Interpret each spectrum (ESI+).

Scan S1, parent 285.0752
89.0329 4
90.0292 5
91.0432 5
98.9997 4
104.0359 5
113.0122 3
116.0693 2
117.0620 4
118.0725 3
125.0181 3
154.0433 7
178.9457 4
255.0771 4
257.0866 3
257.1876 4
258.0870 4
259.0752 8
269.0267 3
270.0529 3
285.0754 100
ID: Unknown. RT 301 s.

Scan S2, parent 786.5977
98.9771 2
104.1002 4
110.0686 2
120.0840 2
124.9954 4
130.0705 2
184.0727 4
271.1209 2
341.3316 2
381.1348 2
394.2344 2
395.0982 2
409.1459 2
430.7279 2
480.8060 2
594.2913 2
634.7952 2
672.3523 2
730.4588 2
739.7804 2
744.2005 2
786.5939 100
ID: [M+H]+ of PC 36:2, C44H84NO8P (rule-based lipid annotation). RT 812 s.
Annotated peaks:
  786.5939 C44H85NO8P+ precursor
  184.0727 C5H15NO4P+

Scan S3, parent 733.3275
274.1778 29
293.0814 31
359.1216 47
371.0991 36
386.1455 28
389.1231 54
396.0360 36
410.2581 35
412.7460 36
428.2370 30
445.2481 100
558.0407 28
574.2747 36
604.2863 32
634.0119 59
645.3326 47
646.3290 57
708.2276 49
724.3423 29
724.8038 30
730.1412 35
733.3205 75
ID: Not annotated. RT 311 s.

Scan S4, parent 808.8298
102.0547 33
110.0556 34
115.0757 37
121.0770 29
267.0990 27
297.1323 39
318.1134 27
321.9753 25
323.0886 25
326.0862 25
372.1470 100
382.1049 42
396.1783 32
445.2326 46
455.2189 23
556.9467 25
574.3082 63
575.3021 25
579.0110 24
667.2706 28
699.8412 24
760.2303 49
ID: Unknown. RT 323 s.

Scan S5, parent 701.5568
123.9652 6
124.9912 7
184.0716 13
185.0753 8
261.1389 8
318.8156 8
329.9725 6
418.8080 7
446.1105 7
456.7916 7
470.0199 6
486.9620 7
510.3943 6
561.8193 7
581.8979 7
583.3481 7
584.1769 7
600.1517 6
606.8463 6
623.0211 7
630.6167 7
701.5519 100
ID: Fragments are those of a sphingomyelin. Mass fits SM 34:2;O2, C39H77N2O6P, as [M+H]+. RT 815 s.
Annotated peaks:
  701.5519 C39H78N2O6P+ precursor
  184.0716 C5H15NO4P+

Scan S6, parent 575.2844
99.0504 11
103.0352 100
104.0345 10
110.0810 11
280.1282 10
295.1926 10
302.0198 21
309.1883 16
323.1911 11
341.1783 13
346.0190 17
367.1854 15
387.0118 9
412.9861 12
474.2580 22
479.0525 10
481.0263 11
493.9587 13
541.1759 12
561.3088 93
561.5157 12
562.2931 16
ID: Unknown. RT 340 s.

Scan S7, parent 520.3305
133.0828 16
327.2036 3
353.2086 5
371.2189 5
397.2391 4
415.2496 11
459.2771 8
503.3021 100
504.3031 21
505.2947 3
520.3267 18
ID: Ion formula C22H50NO12+; adduct and structure open. RT 306 s.
Annotated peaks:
  520.3267 C22H50NO12+ precursor
  503.3021 C22H47O12+ (loss of NH3)
  459.2771 C20H43O11+ (loss of C2H7NO)
  415.2496 C18H39O10+

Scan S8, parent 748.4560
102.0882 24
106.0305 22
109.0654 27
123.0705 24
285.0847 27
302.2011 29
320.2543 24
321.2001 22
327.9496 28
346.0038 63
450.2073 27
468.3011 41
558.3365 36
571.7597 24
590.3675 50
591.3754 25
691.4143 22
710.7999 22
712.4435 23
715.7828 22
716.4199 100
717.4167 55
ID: Unknown. RT 552 s.

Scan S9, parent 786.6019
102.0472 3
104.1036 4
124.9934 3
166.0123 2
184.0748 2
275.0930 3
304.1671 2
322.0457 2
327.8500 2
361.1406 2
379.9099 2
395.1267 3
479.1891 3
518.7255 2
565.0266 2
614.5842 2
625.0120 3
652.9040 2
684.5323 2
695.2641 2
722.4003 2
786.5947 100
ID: phosphatidylcholine; PC 36:2; C44H84NO8P; [M+H]+. RT 804 s.
Annotated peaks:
  786.5947 C44H85NO8P+ precursor
  614.5842 C41H76NO2+
  184.0748 C12H10NO+
  166.0123 C7H4NO4+

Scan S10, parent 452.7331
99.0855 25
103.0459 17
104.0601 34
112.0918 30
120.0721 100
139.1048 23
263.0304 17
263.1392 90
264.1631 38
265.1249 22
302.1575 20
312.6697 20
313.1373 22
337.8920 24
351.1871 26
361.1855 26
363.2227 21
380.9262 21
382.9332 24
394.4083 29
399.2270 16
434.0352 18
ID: Unknown. RT 352 s.

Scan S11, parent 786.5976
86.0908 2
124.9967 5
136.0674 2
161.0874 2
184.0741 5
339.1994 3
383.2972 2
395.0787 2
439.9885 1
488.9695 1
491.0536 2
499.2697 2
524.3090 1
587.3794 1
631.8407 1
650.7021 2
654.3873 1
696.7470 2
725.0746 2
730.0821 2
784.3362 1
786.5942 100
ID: PC 36:2, C44H84NO8P, [M+H]+; phosphatidylcholine by its class-specific fragments. RT 825 s.

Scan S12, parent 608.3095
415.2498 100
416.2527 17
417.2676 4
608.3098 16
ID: Likely formula C24H46O16 ([M+NH4]+, ion C24H50NO16+). RT 252 s.
Annotated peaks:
  608.3098 C24H50NO16+ precursor
  415.2498 C18H39O10+
Ranked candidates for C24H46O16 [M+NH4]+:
  O=C(O)C1OC(OCCOCCOCCOCCOCCOCCOCCOCCOCCO)C(O)C(O)C1O (in silico), p=0.19
  other, p=0.81

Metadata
Sample origin: Homo sapiens
Mass spectrometer: micrOTOF-Q II
Study design: Hospitalized patients with moderate or severe COVID-19 were enrolled in a randomized trial of chloroquine plus placebo versus chloroquine plus colchicine. Blood samples were profiled by LC-MS metabolomics to describe the clinical profile and systemic inflammation.
Extract: acetonitrile-methanol (1:1)
Clinical group: COVID-19 (SARS-CoV-2), hospitalized
Material: blood
Method: reverse phase C18, ESI positive, micrOTOF-Q II
Study: Randomized clinical trial for the treatment of moderate to severe cases of the disease caused by the new coronavirus-2019 with chloroquine and placebo versus chloroquine and colchicine
Accession: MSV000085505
